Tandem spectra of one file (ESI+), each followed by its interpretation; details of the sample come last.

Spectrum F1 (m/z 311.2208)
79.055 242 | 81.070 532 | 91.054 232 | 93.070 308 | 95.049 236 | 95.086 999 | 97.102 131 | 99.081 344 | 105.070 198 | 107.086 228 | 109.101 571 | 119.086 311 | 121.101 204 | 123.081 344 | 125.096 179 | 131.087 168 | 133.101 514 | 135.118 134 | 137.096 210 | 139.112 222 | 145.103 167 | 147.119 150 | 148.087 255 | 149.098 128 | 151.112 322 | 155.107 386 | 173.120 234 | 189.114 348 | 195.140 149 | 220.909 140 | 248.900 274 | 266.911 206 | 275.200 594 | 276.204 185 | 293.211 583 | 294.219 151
Composition C18H31O4+; not identified further. (p = 1.00). Eluted at 4.7 min.
Annotated peaks: 294.219 C18H30O3+•; 293.211 C18H29O3+; 275.200 C18H27O2+; 155.107 C9H15O2+; 151.112 C10H15O+; 139.112 C9H15O+; 137.096 C9H13O+; 133.101 C10H13+; 125.096 C8H13O+; 123.081 C8H11O+; 121.101 C9H13+; 119.086 C9H11+; 109.101 C8H13+; 107.086 C8H11+; 105.070 C8H9+; 99.081 C6H11O+; 97.102 C7H13+; 95.086 C7H11+; 95.049 C6H7O+; 93.070 C7H9+; 91.054 C7H7+; 81.070 C6H9+; 79.055 C6H7+

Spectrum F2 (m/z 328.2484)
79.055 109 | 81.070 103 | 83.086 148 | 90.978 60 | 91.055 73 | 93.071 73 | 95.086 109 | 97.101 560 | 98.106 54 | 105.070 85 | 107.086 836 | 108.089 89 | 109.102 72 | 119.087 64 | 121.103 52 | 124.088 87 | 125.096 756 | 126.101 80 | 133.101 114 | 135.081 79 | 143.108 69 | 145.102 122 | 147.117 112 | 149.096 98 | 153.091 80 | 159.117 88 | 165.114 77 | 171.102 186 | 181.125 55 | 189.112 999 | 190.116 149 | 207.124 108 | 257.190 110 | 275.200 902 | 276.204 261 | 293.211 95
C18H34NO4+; most likely C18H30O4 as [M+NH4]+. No structure assigned. (p = 0.95). Eluted at 4.4 min.
Annotated peaks: 293.211 C18H29O3+; 275.200 C18H27O2+; 257.190 C18H25O+; 189.112 C9H17O4+; 171.102 C9H15O3+; 159.117 C12H15+; 153.091 C9H13O2+; 149.096 C10H13O+; 147.117 C11H15+; 145.102 C11H13+; 135.081 C9H11O+; 133.101 C10H13+; 125.096 C8H13O+; 107.086 C8H11+; 105.070 C8H9+; 97.101 C7H13+; 95.086 C7H11+; 93.071 C7H9+; 91.055 C7H7+; 83.086 C6H11+; 81.070 C6H9+; 79.055 C6H7+

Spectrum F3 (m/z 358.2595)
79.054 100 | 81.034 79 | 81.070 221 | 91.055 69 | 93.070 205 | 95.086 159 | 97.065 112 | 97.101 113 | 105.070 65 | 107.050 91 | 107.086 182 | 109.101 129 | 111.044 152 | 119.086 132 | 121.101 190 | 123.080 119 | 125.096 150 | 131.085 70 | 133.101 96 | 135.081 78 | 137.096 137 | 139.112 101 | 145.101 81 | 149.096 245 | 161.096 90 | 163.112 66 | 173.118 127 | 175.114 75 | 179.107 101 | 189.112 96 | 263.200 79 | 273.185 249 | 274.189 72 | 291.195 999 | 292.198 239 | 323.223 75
C19H36NO5+; most likely C19H32O5 as [M+NH4]+. No structure assigned. (p = 0.99). Eluted at 4.4 min.
Annotated peaks: 323.223 C19H31O4+; 291.195 C18H27O3+; 273.185 C18H25O2+; 263.200 C17H27O2+; 189.112 C9H17O4+; 179.107 C11H15O2+; 173.118 C9H17O3+; 163.112 C11H15O+; 161.096 C11H13O+; 149.096 C10H13O+; 145.101 C11H13+; 139.112 C9H15O+; 137.096 C9H13O+; 135.081 C9H11O+; 133.101 C10H13+; 131.085 C10H11+; 125.096 C8H13O+; 123.080 C8H11O+; 121.101 C9H13+; 119.086 C9H11+; 111.044 C6H7O2+; 109.101 C8H13+; 107.086 C8H11+; 105.070 C8H9+; 97.101 C7H13+; 97.065 C6H9O+; 95.086 C7H11+; 93.070 C7H9+; 91.055 C7H7+; 81.070 C6H9+; 81.034 C5H5O+; 79.054 C6H7+

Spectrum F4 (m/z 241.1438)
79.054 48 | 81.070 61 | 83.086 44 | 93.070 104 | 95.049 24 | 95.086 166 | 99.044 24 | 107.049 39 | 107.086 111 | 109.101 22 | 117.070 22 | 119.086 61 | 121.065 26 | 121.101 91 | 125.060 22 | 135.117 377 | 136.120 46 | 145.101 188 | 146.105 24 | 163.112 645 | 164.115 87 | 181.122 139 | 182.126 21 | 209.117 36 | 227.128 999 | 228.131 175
C13H21O4+; most likely C13H20O4 as [M+H]+. No structure assigned. (p = 0.99). Eluted at 4.2 min.
Annotated peaks: 227.128 C12H19O4+; 181.122 C11H17O2+; 163.112 C11H15O+; 145.101 C11H13+; 135.117 C10H15+; 121.101 C9H13+; 119.086 C9H11+; 107.086 C8H11+; 95.086 C7H11+; 93.070 C7H9+; 83.086 C6H11+; 81.070 C6H9+; 79.054 C6H7+

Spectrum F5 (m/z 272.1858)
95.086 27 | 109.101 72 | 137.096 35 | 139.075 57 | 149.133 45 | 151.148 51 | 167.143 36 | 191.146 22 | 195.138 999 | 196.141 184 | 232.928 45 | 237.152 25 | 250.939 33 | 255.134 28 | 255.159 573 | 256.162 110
C14H26NO4+; most likely C14H22O4 as [M+NH4]+. No structure assigned. (p = 0.99). Eluted at 4.2 min.
Candidates for C14H22O4 [M+NH4]+, with the chance of each: 0.17 CCC1(C(C)C)OC(=O)C(=C(C)OC(C)=O)C1C; 0.06 CC(C)(C)CC(C)(C)C1=CC(=O)OC1CC(=O)O; 0.05 CCC1(CC)OC(=O)C(=C(C)OC(C)=O)C1(C)C; 0.72 something else
Annotated peaks: 255.159 C14H23O4+; 195.138 C12H19O2+; 151.148 C11H19+; 149.133 C11H17+; 139.075 C8H11O2+; 109.101 C8H13+

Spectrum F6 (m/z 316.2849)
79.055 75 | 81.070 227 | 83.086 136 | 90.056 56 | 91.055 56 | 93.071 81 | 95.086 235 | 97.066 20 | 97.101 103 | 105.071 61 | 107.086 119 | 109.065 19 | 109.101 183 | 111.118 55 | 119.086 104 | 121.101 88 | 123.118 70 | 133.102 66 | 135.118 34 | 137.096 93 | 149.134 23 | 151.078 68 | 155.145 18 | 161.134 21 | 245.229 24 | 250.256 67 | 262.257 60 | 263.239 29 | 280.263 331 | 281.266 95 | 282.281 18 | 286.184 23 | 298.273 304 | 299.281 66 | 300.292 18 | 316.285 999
C18H38NO3+; most likely C18H37NO3 as [M+H]+. No structure assigned. (p = 0.91). Eluted at 4.7 min.
Annotated peaks: 316.285 precursor; 298.273 C18H36NO2+; 280.263 C18H34NO+; 137.096 C9H13O+; 135.118 C10H15+; 121.101 C9H13+; 119.086 C9H11+; 111.118 C8H15+; 109.101 C8H13+; 109.065 C7H9O+; 107.086 C8H11+; 105.071 C8H9+; 97.101 C7H13+; 97.066 C6H9O+; 95.086 C7H11+; 93.071 C7H9+; 91.055 C7H7+; 90.056 C3H8NO2+; 83.086 C6H11+; 81.070 C6H9+; 79.055 C6H7+

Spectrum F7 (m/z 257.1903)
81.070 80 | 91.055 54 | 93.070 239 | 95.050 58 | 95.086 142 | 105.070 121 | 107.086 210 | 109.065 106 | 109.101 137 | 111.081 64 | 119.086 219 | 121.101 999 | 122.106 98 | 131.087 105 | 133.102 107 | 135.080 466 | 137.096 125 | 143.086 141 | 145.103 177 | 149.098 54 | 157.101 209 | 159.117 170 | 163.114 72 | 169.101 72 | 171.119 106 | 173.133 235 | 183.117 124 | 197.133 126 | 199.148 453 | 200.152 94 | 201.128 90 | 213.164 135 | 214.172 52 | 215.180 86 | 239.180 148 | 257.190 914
Composition C18H25O+; not identified further. Likely class: Prenol lipids. (p = 1.00). Eluted at 4.6 min.
Annotated peaks: 257.190 precursor; 239.180 C18H23+; 215.180 C16H23+; 213.164 C16H21+; 201.128 C14H17O+; 199.148 C15H19+; 197.133 C15H17+; 183.117 C14H15+; 173.133 C13H17+; 169.101 C13H13+; 159.117 C12H15+; 157.101 C12H13+; 143.086 C11H11+; 137.096 C9H13O+; 135.080 C9H11O+; 133.102 C10H13+; 121.101 C9H13+; 119.086 C9H11+; 111.081 C7H11O+; 109.101 C8H13+; 109.065 C7H9O+; 107.086 C8H11+; 105.070 C8H9+; 95.086 C7H11+; 95.050 C6H7O+; 93.070 C7H9+; 91.055 C7H7+; 81.070 C6H9+

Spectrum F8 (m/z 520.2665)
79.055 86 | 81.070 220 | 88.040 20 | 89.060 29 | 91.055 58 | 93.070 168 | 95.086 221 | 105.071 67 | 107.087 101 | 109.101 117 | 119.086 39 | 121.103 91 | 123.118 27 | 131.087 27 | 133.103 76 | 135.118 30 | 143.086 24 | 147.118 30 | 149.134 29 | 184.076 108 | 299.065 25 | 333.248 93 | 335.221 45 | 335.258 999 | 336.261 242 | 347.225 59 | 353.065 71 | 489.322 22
C24H43NO9P+; most likely C24H42NO9P as [M+H]+. No structure assigned. Likely class: Glycerophospholipids. (p = 0.98). Eluted at 4.8 min.
Annotated peaks: 335.258 C21H35O3+; 335.221 C20H31O4+; 184.076 C12H10NO+; 109.101 C8H13+; 107.087 C8H11+; 95.086 C7H11+; 93.070 C7H9+; 91.055 C7H7+; 81.070 C6H9+; 79.055 C6H7+

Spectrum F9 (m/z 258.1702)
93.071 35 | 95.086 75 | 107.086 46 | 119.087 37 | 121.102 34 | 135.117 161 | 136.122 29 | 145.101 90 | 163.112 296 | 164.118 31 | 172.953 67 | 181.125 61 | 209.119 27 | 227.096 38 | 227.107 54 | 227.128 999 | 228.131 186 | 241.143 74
C13H24NO4+; most likely C13H20O4 as [M+NH4]+. No structure assigned. (p = 0.99). Eluted at 4.3 min.
Annotated peaks: 241.143 C13H21O4+; 227.128 C12H19O4+; 163.112 C11H15O+; 145.101 C11H13+; 135.117 C10H15+; 107.086 C8H11+; 95.086 C7H11+

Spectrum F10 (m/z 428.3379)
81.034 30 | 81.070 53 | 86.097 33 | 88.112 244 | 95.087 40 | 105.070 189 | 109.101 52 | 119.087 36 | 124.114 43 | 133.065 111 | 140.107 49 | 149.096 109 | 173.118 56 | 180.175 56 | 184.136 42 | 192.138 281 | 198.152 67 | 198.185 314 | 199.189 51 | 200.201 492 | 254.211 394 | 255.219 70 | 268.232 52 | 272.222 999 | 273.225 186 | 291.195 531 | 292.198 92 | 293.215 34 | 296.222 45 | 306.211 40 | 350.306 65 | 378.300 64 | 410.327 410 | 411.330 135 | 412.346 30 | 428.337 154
Ion formula probably C24H46NO5+. (p = 0.88). Eluted at 4.2 min.
Annotated peaks: 428.337 precursor; 410.327 C24H44NO4+; 378.300 C23H40NO3+; 350.306 C22H40NO2+; 296.222 C17H30NO3+; 272.222 C15H30NO3+; 254.211 C15H28NO2+; 200.201 C12H26NO+; 198.185 C12H24NO+; 192.138 C12H18NO+; 180.175 C12H22N+; 173.118 C9H17O3+; 149.096 C10H13O+; 140.107 C8H14NO+; 133.065 C9H9O+; 109.101 C8H13+; 105.070 C8H9+; 95.087 C7H11+; 88.112 C5H14N+; 81.070 C6H9+

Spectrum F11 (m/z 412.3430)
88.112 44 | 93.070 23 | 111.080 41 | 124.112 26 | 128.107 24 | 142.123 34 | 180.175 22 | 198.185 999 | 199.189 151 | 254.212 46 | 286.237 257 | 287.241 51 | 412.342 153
Composition C24H46NO4+; not identified further. (p = 0.96). Eluted at 4.8 min.
Annotated peaks: 412.342 precursor; 286.237 C16H32NO3+; 254.212 C15H28NO2+; 198.185 C12H24NO+; 111.080 C7H11O+; 88.112 C5H14N+

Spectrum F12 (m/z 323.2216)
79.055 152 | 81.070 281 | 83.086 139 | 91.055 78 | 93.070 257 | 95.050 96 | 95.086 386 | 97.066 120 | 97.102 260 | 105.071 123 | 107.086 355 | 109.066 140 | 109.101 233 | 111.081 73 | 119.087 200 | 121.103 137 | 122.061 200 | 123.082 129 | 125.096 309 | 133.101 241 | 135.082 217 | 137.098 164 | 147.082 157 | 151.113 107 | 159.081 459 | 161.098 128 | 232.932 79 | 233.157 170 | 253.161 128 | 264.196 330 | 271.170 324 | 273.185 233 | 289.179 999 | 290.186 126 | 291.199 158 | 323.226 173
Composition C19H31O4+; not identified further. (p = 1.00). Eluted at 4.5 min.
Annotated peaks: 290.186 C18H26O3+•; 289.179 C18H25O3+; 273.185 C18H25O2+; 271.170 C18H23O2+; 159.081 C11H11O+; 133.101 C10H13+; 125.096 C8H13O+; 111.081 C7H11O+; 109.101 C8H13+; 107.086 C8H11+; 105.071 C8H9+; 97.102 C7H13+; 97.066 C6H9O+; 95.086 C7H11+; 95.050 C6H7O+; 93.070 C7H9+; 91.055 C7H7+; 83.086 C6H11+; 81.070 C6H9+; 79.055 C6H7+

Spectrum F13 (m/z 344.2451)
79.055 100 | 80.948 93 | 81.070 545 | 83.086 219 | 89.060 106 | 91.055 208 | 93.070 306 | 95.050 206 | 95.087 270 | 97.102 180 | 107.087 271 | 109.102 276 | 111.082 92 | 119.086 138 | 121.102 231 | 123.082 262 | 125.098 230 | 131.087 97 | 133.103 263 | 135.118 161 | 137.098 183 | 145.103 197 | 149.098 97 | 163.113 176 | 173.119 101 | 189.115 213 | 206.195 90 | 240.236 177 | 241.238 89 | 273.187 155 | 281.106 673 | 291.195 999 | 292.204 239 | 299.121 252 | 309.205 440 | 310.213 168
Composition C18H34NO5+; not identified further. (p = 0.93). Eluted at 4.3 min.
Annotated peaks: 310.213 C18H30O4+•; 309.205 C18H29O4+; 292.204 C18H28O3+•; 291.195 C18H27O3+; 189.115 C12H15NO+•; 173.119 C12H15N+•; 119.086 C9H11+; 107.087 C8H11+; 97.102 C7H13+; 95.087 C7H11+; 95.050 C6H7O+; 93.070 C7H9+; 91.055 C7H7+; 83.086 C6H11+; 81.070 C6H9+; 79.055 C6H7+

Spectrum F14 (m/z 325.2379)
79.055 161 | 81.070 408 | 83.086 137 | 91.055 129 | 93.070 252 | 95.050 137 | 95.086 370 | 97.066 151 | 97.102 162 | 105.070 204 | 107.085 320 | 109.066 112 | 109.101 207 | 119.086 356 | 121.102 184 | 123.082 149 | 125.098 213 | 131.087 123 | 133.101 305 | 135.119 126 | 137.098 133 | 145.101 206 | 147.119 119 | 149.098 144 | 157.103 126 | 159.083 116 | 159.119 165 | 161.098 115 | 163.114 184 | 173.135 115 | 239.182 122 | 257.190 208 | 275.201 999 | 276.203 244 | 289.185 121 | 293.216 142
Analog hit: FA 18:2;O3 | [M+H-H2O]+ | delta +14.0157 | +CH2. That gives C19H33O4+. The link is tentative. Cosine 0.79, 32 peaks. Eluted at 4.2 min.
Annotated peaks: 275.201 C18H27O2+; 257.190 C18H25O+; 145.101 C11H13+; 133.101 C10H13+; 119.086 C9H11+; 109.101 C8H13+; 107.085 C8H11+; 105.070 C8H9+; 97.102 C7H13+; 97.066 C6H9O+; 95.086 C7H11+; 95.050 C6H7O+; 93.070 C7H9+; 91.055 C7H7+; 83.086 C6H11+; 81.070 C6H9+; 79.055 C6H7+

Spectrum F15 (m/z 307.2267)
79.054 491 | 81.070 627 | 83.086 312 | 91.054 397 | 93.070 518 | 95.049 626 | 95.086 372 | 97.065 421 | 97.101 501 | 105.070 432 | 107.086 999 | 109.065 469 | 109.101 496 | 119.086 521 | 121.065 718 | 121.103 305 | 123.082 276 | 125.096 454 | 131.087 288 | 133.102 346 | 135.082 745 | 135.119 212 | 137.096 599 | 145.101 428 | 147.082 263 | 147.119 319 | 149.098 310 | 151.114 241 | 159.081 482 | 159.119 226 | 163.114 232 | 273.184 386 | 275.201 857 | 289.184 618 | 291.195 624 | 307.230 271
Composition C19H31O3+; not identified further. (p = 1.00). Eluted at 4.3 min.
Annotated peaks: 307.230 precursor; 291.195 C18H27O3+; 275.201 C18H27O2+; 273.184 C18H25O2+; 159.081 C11H11O+; 145.101 C11H13+; 137.096 C9H13O+; 133.102 C10H13+; 125.096 C8H13O+; 121.065 C8H9O+; 119.086 C9H11+; 109.101 C8H13+; 109.065 C7H9O+; 107.086 C8H11+; 105.070 C8H9+; 97.101 C7H13+; 97.065 C6H9O+; 95.086 C7H11+; 95.049 C6H7O+; 93.070 C7H9+; 91.054 C7H7+; 83.086 C6H11+; 81.070 C6H9+; 79.054 C6H7+

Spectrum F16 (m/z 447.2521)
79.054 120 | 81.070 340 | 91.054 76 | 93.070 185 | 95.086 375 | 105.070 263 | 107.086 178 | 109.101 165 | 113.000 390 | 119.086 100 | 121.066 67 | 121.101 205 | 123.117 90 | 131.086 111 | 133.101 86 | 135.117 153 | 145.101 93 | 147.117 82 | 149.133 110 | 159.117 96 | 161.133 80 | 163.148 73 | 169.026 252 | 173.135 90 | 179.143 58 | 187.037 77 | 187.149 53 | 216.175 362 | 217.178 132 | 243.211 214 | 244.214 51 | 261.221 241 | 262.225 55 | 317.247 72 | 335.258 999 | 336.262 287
C22H40O7P+; most likely C22H39O7P as [M+H]+. No structure assigned. Likely class: Glycerophospholipids. (p = 0.97). Eluted at 4.5 min.
Candidates for C22H39O7P [M+H]+, with the chance of each: 0.11 CCC=CCC=CCC=CCCCCCCCC(=O)OCC(O)COP(=O)(O)OC (in silico); 0.04 CCC=CCC=CCC=CCCCCCCCC(=O)OC(CO)COP(=O)(O)OC (in silico); 0.85 something else
Annotated peaks: 335.258 C21H35O3+; 317.247 C21H33O2+; 261.221 C18H29O+; 243.211 C18H27+; 187.149 C14H19+; 187.037 C4H12O6P+; 179.143 C12H19O+; 169.026 C4H10O5P+; 163.148 C12H19+; 161.133 C12H17+; 159.117 C12H15+; 149.133 C11H17+; 147.117 C11H15+; 145.101 C11H13+; 135.117 C10H15+; 133.101 C10H13+; 131.086 C10H11+; 123.117 C9H15+; 121.101 C9H13+; 119.086 C9H11+; 113.000 CH6O4P+; 109.101 C8H13+; 107.086 C8H11+; 105.070 C8H9+; 95.086 C7H11+; 93.070 C7H9+; 91.054 C7H7+; 81.070 C6H9+; 79.054 C6H7+

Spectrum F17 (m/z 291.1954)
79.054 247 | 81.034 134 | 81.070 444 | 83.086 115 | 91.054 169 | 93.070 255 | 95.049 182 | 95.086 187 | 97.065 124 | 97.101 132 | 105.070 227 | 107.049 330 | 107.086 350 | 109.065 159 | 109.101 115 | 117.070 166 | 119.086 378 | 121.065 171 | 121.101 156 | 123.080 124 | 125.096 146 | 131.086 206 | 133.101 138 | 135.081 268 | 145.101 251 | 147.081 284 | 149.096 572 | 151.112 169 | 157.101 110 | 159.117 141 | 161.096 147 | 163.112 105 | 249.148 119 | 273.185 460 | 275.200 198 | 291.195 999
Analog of 8-[3-oxo-2-[(E)-pent-2-enyl]cyclopenten-1-yl]octanoic acid (CCC=CCC1=C(CCCCCCCC(=O)O)CCC1=O); mass difference -2.0157, -H2. That gives C18H26O3 ([M+H]+). Most simply two fewer hydrogens (one more ring or double bond), position undetermined. Treat the relationship as a lead only. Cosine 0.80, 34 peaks. Eluted at 4.4 min.
Annotated peaks: 291.195 precursor; 273.185 C18H25O2+; 163.112 C11H15O+; 161.096 C11H13O+; 159.117 C12H15+; 157.101 C12H13+; 149.096 C10H13O+; 147.081 C10H11O+; 145.101 C11H13+; 135.081 C9H11O+; 133.101 C10H13+; 131.086 C10H11+; 123.080 C8H11O+; 121.101 C9H13+; 121.065 C8H9O+; 119.086 C9H11+; 117.070 C9H9+; 109.101 C8H13+; 109.065 C7H9O+; 107.086 C8H11+; 107.049 C7H7O+; 105.070 C8H9+; 97.065 C6H9O+; 95.086 C7H11+; 95.049 C6H7O+; 93.070 C7H9+; 91.054 C7H7+; 81.070 C6H9+; 79.054 C6H7+

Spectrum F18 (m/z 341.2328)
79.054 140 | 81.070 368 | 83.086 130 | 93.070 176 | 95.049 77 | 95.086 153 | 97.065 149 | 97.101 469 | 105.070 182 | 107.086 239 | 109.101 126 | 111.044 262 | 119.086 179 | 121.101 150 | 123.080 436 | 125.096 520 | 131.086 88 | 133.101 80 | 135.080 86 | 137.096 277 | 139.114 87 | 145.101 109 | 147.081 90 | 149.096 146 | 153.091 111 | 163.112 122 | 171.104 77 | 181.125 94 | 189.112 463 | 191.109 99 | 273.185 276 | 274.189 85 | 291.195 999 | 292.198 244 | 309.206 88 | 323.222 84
Composition C19H33O5+; not identified further. (p = 0.99). Eluted at 4.4 min.
Annotated peaks: 323.222 C19H31O4+; 309.206 C18H29O4+; 291.195 C18H27O3+; 273.185 C18H25O2+; 189.112 C9H17O4+; 163.112 C11H15O+; 153.091 C9H13O2+; 149.096 C10H13O+; 147.081 C10H11O+; 145.101 C11H13+; 137.096 C9H13O+; 135.080 C9H11O+; 133.101 C10H13+; 131.086 C10H11+; 125.096 C8H13O+; 123.080 C8H11O+; 121.101 C9H13+; 119.086 C9H11+; 111.044 C6H7O2+; 109.101 C8H13+; 107.086 C8H11+; 105.070 C8H9+; 97.101 C7H13+; 97.065 C6H9O+; 95.086 C7H11+; 95.049 C6H7O+; 93.070 C7H9+; 83.086 C6H11+; 81.070 C6H9+; 79.054 C6H7+

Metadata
Organism or sample type: Zea mays
Instrument: Q-Exactive
Preparation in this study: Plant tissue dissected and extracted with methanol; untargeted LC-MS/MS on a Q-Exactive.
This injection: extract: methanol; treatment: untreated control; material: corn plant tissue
Dataset: Corn-Bacillus Interaction V
